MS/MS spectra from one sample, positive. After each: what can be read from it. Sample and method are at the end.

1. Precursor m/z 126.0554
strong (>30%): 108.0450 [C6H6NO+ (loss of H2O)] 126.0555 [C6H8NO2+ precursor]
medium (5-30%): 80.0502 [C5H6N+ (loss of CH2O2)] 81.0343 [C5H5O+ (loss of CH3NO)] 109.0291 [C6H5O2+ (loss of NH3)] 109.0484
weak (<5%): 53.0394 [C4H5+ (loss of C2H3NO2)] 55.0187 69.0343 [C4H5O+ (loss of C2H3NO)] 71.0499 81.0706 84.9604 85.0292 [C4H5O2+ (loss of C2H3N)] 97.0291 [C5H5O2+ (loss of CH3N)] 98.0607 99.0447 [C5H7O2+ (loss of HCN)] 109.0654
Assignment: Ion formula C6H8NO2+; adduct and structure open. Observed at 6.1 min.

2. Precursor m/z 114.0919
strong (>30%): 114.0920 [C6H12NO+ precursor]
medium (5-30%): 69.0707 [C5H9+ (loss of CH3NO)] 79.0551 [C6H7+ (loss of H2O + NH3)] 96.0815 [C6H10N+ (loss of H2O)]
weak (<5%): 55.0550 [C4H7+ (loss of C2H5NO)] 68.0504 [C4H6N+ (loss of C2H6O)] 69.0344 [C4H5O+ (loss of C2H7N)] 70.0660 [C4H8N+ (loss of C2H4O)] 72.0452 [C3H6NO+ (loss of C3H6)] 72.0816 [C4H10N+ (loss of C2H2O)] 86.0609 [C4H8NO+ (loss of C2H4)] 96.0452 97.0655 [C6H9O+ (loss of NH3)]
Assignment: Ion formula C6H12NO+; adduct and structure open. Observed at 6.1 min.

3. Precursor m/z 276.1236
strong (>30%): 107.0498 [C7H7O+ (loss of C8H11NO3)] 152.0710 [C8H10NO2+ (loss of C7H8O2)] 170.0816 [C8H12NO3+ (loss of C7H6O)]
medium (5-30%): 108.0814 [C7H10N+ (loss of C8H8O4)] 134.0605 [C8H8NO+ (loss of C7H10O3)] 153.0745 171.0853 276.1234 [C15H18NO4+ precursor]
weak (<5%): 108.0531 124.0762 135.0641 184.0761
Assignment: Ion C15H18NO4+, likely [M+H]+ of C15H17NO4; structure open. Observed at 6.8 min.

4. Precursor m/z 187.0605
strong (>30%): 69.0343 [C4H5O+ (loss of C4H6O4)] 81.0343 [C5H5O+ (loss of C3H6O4)] 85.0292 [C4H5O2+ (loss of C4H6O3)] 127.0395 [C6H7O3+ (loss of C2H4O2)] 146.0605 187.0608 [C8H11O5+ precursor]
medium (5-30%): 71.0500 [C4H7O+ (loss of C4H4O4)] 83.0135 [C4H3O2+ (loss of C4H8O3)] 88.0223 97.0291 [C5H5O2+ (loss of C3H6O3)] 99.0448 [C5H7O2+ (loss of C3H4O3)] 109.0291 [C6H5O2+ (loss of C2H6O3)] 118.0658 128.0428 144.0815 145.0653 155.0341 [C7H7O4+ (loss of CH4O)] 160.0756 170.0603 170.0815
weak (<5%): 70.0658 80.0503 82.0376 86.0325 95.0498 128.0708 132.0810 170.1543
Assignment: Ion formula C8H11O5+; adduct and structure open. Observed at 6.7 min.
Candidates, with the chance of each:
  CC(=O)OC1C2OCC(O2)C(O)C1O as [M+H-H2O]+ (0.15)
  CC(=O)OC1C(O)C2COC(O2)C1O as [M+H-H2O]+ (0.12)
  CC(=O)OC1C2OCC(O2)C2OC21 as [M+H]+ (0.03)
  not listed (0.70)

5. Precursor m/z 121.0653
strong (>30%): 91.0550 [C7H7+ (loss of CH2O)] 93.0706 [C7H9+ (loss of CO)] 103.0549 [C8H7+ (loss of H2O)] 121.0655 [C8H9O+ precursor]
medium (5-30%): 53.0396 [C4H5+ (loss of C4H4O)] 65.0395 [C5H5+ (loss of C3H4O)] 79.0550 [C6H7+ (loss of C2H2O)] 92.0583 94.0421 [C6H6O+•] 94.0659 94.0737 95.0498 [C6H7O+ (loss of C2H2)] 104.0583 105.0705 111.0447
weak (<5%): 55.0188 [C3H3O+ (loss of C5H6)] 67.0551 [C5H7+ (loss of C3H2O)] 80.0504 81.0343 [C5H5O+ (loss of C3H4)] 93.0455 104.0715
Assignment: Ion formula C8H9O+; adduct and structure open. Observed at 5.9 min.

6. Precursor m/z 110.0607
strong (>30%): 110.0607 [C6H8NO+ precursor]
medium (5-30%): 82.0659 [C5H8N+ (loss of CO)] 83.0499 [C5H7O+ (loss of HCN)]
weak (<5%): 55.0187 [C3H3O+ (loss of C3H5N)] 55.0552 [C4H7+ (loss of C2HNO)] 65.0395 [C5H5+ (loss of CH3NO)] 67.0427 67.0550 [C5H7+ (loss of HNCO)] 68.0503 [C4H6N+ (loss of C2H2O)] 69.0343 [C4H5O+ (loss of C2H3N)] 69.0455 82.0378 83.0611 91.0550 92.0501 [C6H6N+ (loss of H2O)] 93.0454 93.0706
Assignment: Ion formula C6H8NO+; adduct and structure open. Observed at 6.1 min.

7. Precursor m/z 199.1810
strong (>30%): 74.0973 [C4H12N+ (loss of C7H11NO)] 199.1812 [C11H23N2O+ precursor]
medium (5-30%): 69.0707 [C5H9+ (loss of C6H14N2O)] 70.0660 [C4H8N+ (loss of C7H15NO)] 71.0693 72.0452 [C3H6NO+ (loss of C8H17N)] 83.0863 [C6H11+ (loss of C5H12N2O)] 93.0706 [C7H9+ (loss of C4H14N2O)] 100.0764 [C5H10NO+ (loss of C6H13N)] 121.0765 135.0920 146.9618 163.0868 181.0993 182.1163
weak (<5%): 71.0498 75.1006 79.0549 81.0706 [C6H9+ (loss of C5H14N2O)] 95.0861 109.0765 [C6H9N2+ (loss of C5H14O)] 110.0604 128.9511 154.0863 170.0841 172.0762 181.0858 182.0816
Assignment: Ion C11H23N2O+, likely [M+H]+ of C11H22N2O; structure open. Observed at 6.6 min.
Candidates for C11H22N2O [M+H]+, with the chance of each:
  3-cyclohexyl-1,1-diethylurea, CCN(CC)C(=O)NC1CCCCC1 (0.16)
  3-(cyclopentylmethyl)-1,1-diethylurea, CCN(CC)C(=O)NCC1CCCC1 (0.05)
  not listed (0.79)

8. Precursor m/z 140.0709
strong (>30%): 94.0659 [C6H8N+ (loss of CH2O2)] 122.0607 [C7H8NO+ (loss of H2O)] 140.0711 [C7H10NO2+ precursor]
medium (5-30%): 53.0395 [C4H5+ (loss of C3H5NO2)] 67.0551 [C5H7+ (loss of C2H3NO2)] 69.0708 [C5H9+ (loss of C2HNO2)] 71.0499 [C4H7O+ (loss of C3H3NO)] 81.0343 [C5H5O+ (loss of C2H5NO)] 81.0707 [C6H9+ (loss of CHNO2)] 84.0815 [C5H10N+ (loss of C2O2)] 95.0499 [C6H7O+ (loss of CH3NO)] 95.0863 97.0657 [C6H9O+ (loss of HNCO)] 98.0608 [C5H8NO+ (loss of C2H2O)] 98.9848 109.0292 [C6H5O2+ (loss of CH5N)] 112.0400 [C5H6NO2+ (loss of C2H4)] 112.0764 [C6H10NO+ (loss of CO)] 113.0604 [C6H9O2+ (loss of HCN)] 123.0558 123.0641 123.0818 123.0915 126.0319
weak (<5%): 93.0581 95.0612 96.0451 [C5H6NO+ (loss of C2H4O)] 125.0240
Assignment: Ion formula C7H10NO2+; adduct and structure open. Observed at 6.5 min.

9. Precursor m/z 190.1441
strong (>30%): 95.0863 [C7H11+ (loss of C2H9NO3)] 112.1127 [C7H14N+ (loss of C2H6O3)] 130.1232 [C7H16NO+ (loss of C2H4O2)] 172.1337 [C9H18NO2+ (loss of H2O)]
medium (5-30%): 67.0552 [C5H7+ (loss of C4H13NO3)] 69.0707 [C5H9+ (loss of C4H11NO3)] 81.0343 [C5H5O+ (loss of C4H15NO2)] 88.0401 [C3H6NO2+ (loss of C6H14O)] 91.0549 [C7H7+ (loss of C2H13NO3)] 93.0708 [C7H9+ (loss of C2H11NO3)] 96.0898 105.0706 [C8H9+ (loss of CH11NO3)] 107.0865 [C8H11+ (loss of CH9NO3)] 109.1018 [C8H13+ (loss of CH7NO3)] 119.0862 [C9H11+ (loss of H9NO3)] 126.1282 [C8H16N+ (loss of CH2O2 + H2O)] 131.0861 131.1266 133.1017 137.0965 [C9H13O+ (loss of 2 H2O + NH3)] 145.1017 146.0606 149.0239 149.0969 154.1231 [C9H16NO+ (loss of 2 H2O)] 173.0721 173.1336 190.1447 [C9H20NO3+ precursor]
Assignment: Ion C9H20NO3+, likely [M+H]+ of C9H19NO3; structure open. Likely class: Carboxylic acids and derivatives. Observed at 6.6 min.
Candidates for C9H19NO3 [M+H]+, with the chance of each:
  CCCCCC(O)C(N)CC(=O)O (in silico) (0.13)
  not listed (0.87)

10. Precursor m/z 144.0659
strong (>30%): 85.0292 [C4H5O2+ (loss of C2H5NO)] 98.0608 [C5H8NO+ (loss of CH2O2)] 144.0661 [C6H10NO3+ precursor]
medium (5-30%): 55.0188 [C3H3O+ (loss of C3H7NO2)] 69.0344 [C4H5O+ (loss of C2H5NO2)] 70.0660 [C4H8N+ (loss of C2H2O3)] 71.0500 [C4H7O+ (loss of C2H3NO2)] 80.0503 [C5H6N+ (loss of CH2O2 + H2O)] 81.0343 [C5H5O+ (loss of CH5NO2)] 84.0452 [C4H6NO+ (loss of C2H4O2)] 84.9606 86.0245 [C3H4NO2+ (loss of C3H6O)] 96.0452 [C5H6NO+ (loss of CH4O2)] 97.0292 [C5H5O2+ (loss of CH5NO)] 98.0972 99.0448 [C5H7O2+ (loss of CH3NO)] 102.0557 [C4H8NO2+ (loss of C2H2O)] 109.0289 [C6H5O2+ (loss of H2O + NH3)] 121.9666 126.0556 [C6H8NO2+ (loss of H2O)] 127.0395 [C6H7O3+ (loss of NH3)]
weak (<5%): 72.0816 [C4H10N+ (loss of C2O3)] 84.0815 85.0657 [C5H9O+ (loss of CHNO2)] 87.0085 [C3H3O3+ (loss of C3H7N)] 99.0640 117.0702 127.0591
Assignment: Ion formula C6H10NO3+; adduct and structure open. Observed at 6.2 min.

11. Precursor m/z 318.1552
strong (>30%): 156.1025 [C8H14NO2+ (loss of C6H10O5)]
medium (5-30%): 85.0292 [C4H5O2+] 121.0655 [C8H9O+ (loss of C6H15NO6)] 126.0919 [C7H12NO+ (loss of C7H12O6)] 138.0919 [C8H12NO+ (loss of C6H12O6)] 157.1060 318.1566 [C14H24NO7+ precursor]
weak (<5%): 69.0344 81.0340 96.0450 97.0293 [C5H5O2+] 110.0604 [C6H8NO+] 110.0972 122.0686 127.0398 139.0761 145.0502
Assignment: Ion formula C14H24NO7+; adduct and structure open. Observed at 5.9 min.

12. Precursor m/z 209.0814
strong (>30%): 106.0420 [C7H6O+•] 121.0654 [C8H9O+ (loss of C3H4O3)] 134.0970 149.0603 [C9H9O2+ (loss of C2H4O2)] 164.1076 177.0552 [C10H9O3+ (loss of CH4O)] 192.1024 209.0797 [C11H13O4+ precursor]
medium (5-30%): 83.0499 [C5H7O+ (loss of C6H6O3)] 91.0549 [C7H7+ (loss of C4H6O4)] 93.0343 [C6H5O+ (loss of C5H8O3)] 93.0706 [C7H9+ (loss of C4H4O4)] 95.0499 [C6H7O+ (loss of C5H6O3)] 97.0655 [C6H9O+ (loss of C5H4O3)] 103.0550 [C8H7+ (loss of C3H6O4)] 121.1016 [C9H13+ (loss of C2O4)] 125.0605 [C7H9O2+ (loss of C4H4O2)] 131.0498 [C9H7O+ (loss of C2H6O3)] 137.0603 [C8H9O2+ (loss of C3H4O2)] 146.0606 151.1122 153.0914 [C9H13O2+ (loss of C2O2)] 162.0918 164.0710 167.1434 178.0584 180.1024 181.0864 [C10H13O3+ (loss of CO)]
Assignment: Ion formula C11H13O4+; adduct and structure open. Possibly formed in the source. Observed at 6.1 min.

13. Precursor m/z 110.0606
strong (>30%): 110.0607 [C6H8NO+ precursor]
medium (5-30%): 82.0659 [C5H8N+ (loss of CO)] 83.0499 [C5H7O+ (loss of HCN)] 93.0706
weak (<5%): 55.0187 [C3H3O+ (loss of C3H5N)] 55.0552 [C4H7+ (loss of C2HNO)] 65.0395 [C5H5+ (loss of CH3NO)] 67.0425 67.0551 [C5H7+ (loss of HNCO)] 68.0504 [C4H6N+ (loss of C2H2O)] 69.0342 [C4H5O+ (loss of C2H3N)] 69.0456 81.0706 82.0375 83.0863 91.0550 93.0343 [C6H5O+ (loss of NH3)] 93.0455 94.0295 [C5H4NO+ (loss of CH4)]
Assignment: Ion formula C6H8NO+; adduct and structure open. Observed at 6.9 min.

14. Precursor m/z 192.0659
strong (>30%): 108.0815 [C7H10N+ (loss of C3O3)] 124.0399 [C6H6NO2+ (loss of C4H4O)] 133.0654 [C9H9O+ (loss of CHNO2)] 164.0711 [C9H10NO2+ (loss of CO)] 192.0660 [C10H10NO3+ precursor]
medium (5-30%): 58.0661 68.0503 [C4H6N+ (loss of C6H4O3)] 80.0503 [C5H6N+ (loss of C5H4O3)] 81.0707 91.0549 [C7H7+ (loss of C3H3NO3)] 98.0608 105.0706 [C8H9+ (loss of C2HNO3)] 107.0736 108.0451 [C6H6NO+ (loss of C4H4O2)] 109.0847 118.0658 [C8H8N+ (loss of C2H2O3)] 122.0243 [C6H4NO2+ (loss of C4H6O)] 122.0609 [C7H8NO+ (loss of C3H2O2)] 133.1017 136.0761 [C8H10NO+ (loss of C2O2)] 146.0606 [C9H8NO+ (loss of CH2O2)] 147.0921 151.0870 165.0751 175.0879 175.1111
weak (<5%): 119.0860 120.0812 [C8H10N+ (loss of C2O3)]
Assignment: Ion formula C10H10NO3+; adduct and structure open. Observed at 6.0 min.

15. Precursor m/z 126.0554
strong (>30%): 108.0451 [C6H6NO+ (loss of H2O)] 126.0555 [C6H8NO2+ precursor]
medium (5-30%): 80.0503 [C5H6N+ (loss of CH2O2)] 81.0343 [C5H5O+ (loss of CH3NO)] 109.0485
weak (<5%): 53.0394 69.0345 70.0659 71.0498 84.9604 85.0292 [C4H5O2+ (loss of C2H3N)] 97.0290 98.0608 109.0291 [C6H5O2+ (loss of NH3)] 109.0767
Assignment: Ion formula C6H8NO2+; adduct and structure open. Likely class: Phenols. Observed at 6.9 min.

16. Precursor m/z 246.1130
strong (>30%): 107.0498 [C7H7O+ (loss of C7H9NO2)] 122.0606 [C7H8NO+ (loss of C7H8O2)] 246.1133 [C14H16NO3+ precursor]
medium (5-30%): 81.0343 [C5H5O+ (loss of C9H11NO2)] 108.0531 109.0291 [C6H5O2+ (loss of C8H11NO)] 127.0395 [C6H7O3+ (loss of C8H9N)] 228.1025 [C14H14NO2+ (loss of H2O)] 229.1061
weak (<5%): 69.0345 85.0292 [C4H5O2+ (loss of C10H11NO)] 97.0291 [C5H5O2+ (loss of C9H11NO)] 123.0640
Assignment: Ion formula C14H16NO3+; adduct and structure open. Observed at 6.0 min.

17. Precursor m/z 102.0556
strong (>30%): 60.0454 [C2H6NO+ (loss of C2H2O)] 102.0557 [C4H8NO2+ precursor]
medium (5-30%): 56.0505 [C3H6N+ (loss of CH2O2)] 58.0661 [C3H8N+ (loss of CO2)] 74.0609 [C3H8NO+ (loss of CO)] 84.0452 [C4H6NO+ (loss of H2O)] 84.0816 85.0293 [C4H5O2+ (loss of NH3)] 86.0609 86.0973 87.0687
weak (<5%): 53.0394 57.0343 [C3H5O+ (loss of CH3NO)] 57.0708 59.0500 [C3H7O+ (loss of HNCO)] 61.0487 67.0551 72.0453 84.9604 85.0655
Assignment: Ion formula C4H8NO2+; adduct and structure open. Observed at 6.1 min.

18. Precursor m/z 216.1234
strong (>30%): 70.0660 [C4H8N+ (loss of C6H10O4)] 81.0343 [C5H5O+ (loss of C5H13NO3)] 83.0499 [C5H7O+ (loss of C5H11NO3)] 96.0816 [C6H10N+ (loss of C4H8O4)] 111.0448 [C6H7O2+ (loss of C4H11NO2)] 124.0763 [C7H10NO+ (loss of C3H8O3)] 129.0555 [C6H9O3+ (loss of C4H9NO)] 144.0813 [C10H10N+ (loss of H8O4)] 155.0709 [C8H11O3+ (loss of C2H7NO)] 157.1014 170.1179 [C9H16NO2+ (loss of CH2O2)] 170.1543 171.1171 173.0819 [C8H13O4+ (loss of C2H5N)] 175.0878 198.1131 [C10H16NO3+ (loss of H2O)] 216.1250 [C10H18NO4+ precursor]
medium (5-30%): 69.0708 [C5H9+ (loss of C5H9NO4)] 72.0815 [C4H10N+ (loss of C6H8O4)] 91.0547 [C7H7+ (loss of C3H11NO4)] 101.0603 [C5H9O2+ (loss of C5H9NO2)] 105.0706 [C8H9+ (loss of C2H9NO4)] 131.0861 143.0708 [C7H11O3+ (loss of C3H7NO)] 143.0856 171.0933 199.0869 199.1147
Assignment: Ion C10H18NO4+, likely [M+H]+ of C10H17NO4; structure open. Observed at 6.8 min.

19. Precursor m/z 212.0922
strong (>30%): 70.0661 [C4H8N+ (loss of C6H6O4)] 80.0504 [C5H6N+ (loss of C5H8O4)] 81.0343 [C5H5O+ (loss of C5H9NO3)] 86.0973 88.0765 [C4H10NO+ (loss of C6H4O3)] 91.0550 [C7H7+ (loss of C3H7NO4)] 98.0609 [C5H8NO+ (loss of C5H6O3)] 125.0605 [C7H9O2+ (loss of C3H5NO2)] 140.0709 [C7H10NO2+ (loss of C3H4O2)] 148.0763 [C9H10NO+ (loss of CH2O2 + H2O)] 166.0867 [C9H12NO2+ (loss of CH2O2)] 185.0717 194.0820 [C10H12NO3+ (loss of H2O)] 212.0923 [C10H14NO4+ precursor]
medium (5-30%): 81.0705 [C6H9+ (loss of C4H5NO4)] 95.0497 [C6H7O+ (loss of C4H7NO3)] 99.0449 [C5H7O2+ (loss of C5H7NO2)] 107.0499 [C7H7O+ (loss of C3H7NO3)] 107.0861 [C8H11+ (loss of C2H3NO4)] 110.0611 [C6H8NO+ (loss of C4H6O3)] 111.0446 [C6H7O2+ (loss of C4H7NO2)] 122.0608 [C7H8NO+ (loss of C3H6O3)] 135.0921 138.0919 [C8H12NO+ (loss of C2H2O3)] 149.1080 151.0397 [C8H7O3+ (loss of C2H7NO)] 167.0706 [C9H11O3+ (loss of CH3NO)] 177.1044
Assignment: Ion formula C10H14NO4+; adduct and structure open. Observed at 6.3 min.

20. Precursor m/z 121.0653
strong (>30%): 91.0549 [C7H7+ (loss of CH2O)] 93.0706 [C7H9+ (loss of CO)] 94.0658 103.0549 [C8H7+ (loss of H2O)] 121.0655 [C8H9O+ precursor]
medium (5-30%): 53.0395 [C4H5+ (loss of C4H4O)] 55.0187 [C3H3O+ (loss of C5H6)] 65.0395 [C5H5+ (loss of C3H4O)] 67.0551 [C5H7+ (loss of C3H2O)] 79.0550 [C6H7+ (loss of C2H2O)] 80.0503 81.0342 [C5H5O+ (loss of C3H4)] 93.0454 94.0420 94.0740 95.0500 [C6H7O+ (loss of C2H2)] 105.0704
weak (<5%): 62.9299 66.0472 82.0295 92.0581 96.0532 104.0502 104.0584
Assignment: Ion formula C8H9O+; adduct and structure open. Observed at 6.7 min.

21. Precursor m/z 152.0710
strong (>30%): 93.0706 [C7H9+ (loss of CHNO2)] 107.0862 108.0451 [C6H6NO+ (loss of C2H4O)] 125.0715 126.0554 [C6H8NO2+ (loss of C2H2)] 135.0917 152.0705 [C8H10NO2+ precursor]
medium (5-30%): 59.0739 71.0501 [C4H7O+ (loss of C4H3NO)] 79.0551 [C6H7+ (loss of C2H3NO2)] 80.0502 [C5H6N+ (loss of C3H4O2)] 81.0707 [C6H9+ (loss of C2HNO2)] 83.0499 [C5H7O+ (loss of C3H3NO)] 91.0551 [C7H7+ (loss of CH3NO2)] 95.0500 [C6H7O+ (loss of C2H3NO)] 96.0814 [C6H10N+ (loss of C2O2)] 107.0497 [C7H7O+ (loss of CH3NO)] 107.0612 109.0654 [C7H9O+ (loss of HNCO)] 110.0607 [C6H8NO+ (loss of C2H2O)] 111.0447 [C6H7O2+ (loss of C2H3N)] 111.0810 124.0763 [C7H10NO+ (loss of CO)] 134.0604 [C8H8NO+ (loss of H2O)] 135.0442 [C8H7O2+ (loss of NH3)] 135.0553 135.0806 135.1176
Assignment: Ion formula C8H10NO2+; adduct and structure open. Observed at 6.5 min.

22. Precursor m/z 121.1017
strong (>30%): 79.0550 [C6H7+ (loss of C3H6)] 93.0706 [C7H9+ (loss of C2H4)] 105.0705 [C8H9+ (loss of CH4)] 121.1017 [C9H13+ precursor]
medium (5-30%): 67.0551 [C5H7+ (loss of C4H6)] 80.0502 91.0549 [C7H7+ (loss of C2H6)] 93.0455 94.0422 94.0658 94.0739 95.0497 103.0549
weak (<5%): 53.0394 [C4H5+ (loss of C5H8)] 55.0551 65.0394 66.0472 76.0223 80.0583 81.0343 92.0584 104.0581 106.0734 119.0857
Assignment: Ion formula C9H13+; adduct and structure open. Observed at 6.1 min.

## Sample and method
Organism or sample type: Cyrtopodium glutiniferum
MS platform: Q Exactive Plus
Preparation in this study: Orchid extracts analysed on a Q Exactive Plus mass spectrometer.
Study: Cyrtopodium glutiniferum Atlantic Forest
